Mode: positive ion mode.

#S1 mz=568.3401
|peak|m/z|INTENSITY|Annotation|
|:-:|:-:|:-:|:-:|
|1|86.0966|208|C5H12N+|
|2|104.1071|805|C5H14NO+|
|3|124.9999|90|C2H6O4P+|
|4|184.0735|1000|C5H15NO4P+|
|5|248.9893|21||
|6|550.3297|69|C30H49NO6P+ loss of H2O|
|7|568.3405|140|C30H51NO7P+ precursor|
Call: LPC 22:6, C30H50NO7P, [M+H]+; lysophosphatidylcholine by its class-specific fragments. Retention time: 10.0 min.

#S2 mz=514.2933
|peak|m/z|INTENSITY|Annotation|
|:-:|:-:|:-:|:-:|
|1|86.0966|225|C5H12N+|
|2|104.1071|864|C5H14NO+|
|3|125.0000|102|C2H6O4P+|
|4|157.1222|23||
|5|184.0735|1000|C5H15NO4P+|
|6|496.2836|85|C26H43NO6P+ loss of H2O|
|7|514.2952|165|C26H45NO7P+ precursor|
Call: LPC 18:5, C26H44NO7P, [M+H]+; lysophosphatidylcholine by its class-specific fragments. Retention time: 9.4 min.

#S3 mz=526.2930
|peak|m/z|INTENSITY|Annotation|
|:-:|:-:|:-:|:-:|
|1|79.0545|153|C6H7+|
|2|81.0701|126|C6H9+|
|3|91.0543|163|C7H7+|
|4|93.0700|165|C7H9+|
|5|95.0856|100|C7H11+|
|6|105.0700|97|C8H9+|
|7|107.0856|83|C8H11+|
|8|109.1013|36||
|9|117.0700|80|C9H9+|
|10|119.0856|106|C9H11+|
|11|121.1013|53|C9H13+|
|12|129.0699|40||
|13|131.0857|98|C10H11+|
|14|133.1012|61|C10H13+|
|15|135.1168|25||
|16|143.0856|39||
|17|145.1011|64|C11H13+|
|18|147.1171|28||
|19|157.1014|41|C12H13+|
|20|159.1169|44|C12H15+|
|21|169.1010|25||
|22|171.1169|27||
|23|385.2742|1000|C25H37O3+ loss of C2H8NO4P|
|24|447.3463|21||
Call: Fragments are those of a lysophosphatidylethanolamine. Mass fits LPE 22:6, C27H44NO7P, as [M+H]+. Retention time: 9.9 min.

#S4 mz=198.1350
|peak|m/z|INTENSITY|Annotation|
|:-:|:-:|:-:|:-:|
|1|86.0351|79||
|2|97.0396|13|C4H5N2O+ loss of C4H11N3|
|3|112.0871|18||
|4|114.0663|73|C4H8N3O+ loss of C4H8N2|
|5|124.0759|15||
|6|128.0819|24|C5H10N3O+ loss of C3H6N2|
|7|130.0976|109||
|8|156.0883|443|C5H10N5O+ loss of C3H6|
|9|198.1351|1000|C8H16N5O+ precursor|
Call: Neutral formula C8H15N5O ([M+H]+); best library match Atrazine-2-hydroxy, SMILES n1c(NCC)nc(O)nc1NC(C)C. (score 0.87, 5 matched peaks). Retention time: 3.5 min.

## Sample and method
Source given for the study: environmental samples
Acquired on: Q Exactive
Setting: coral reef, Moorea
Material: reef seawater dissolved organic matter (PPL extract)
Extract: solid-phase extraction (PPL)
Dataset: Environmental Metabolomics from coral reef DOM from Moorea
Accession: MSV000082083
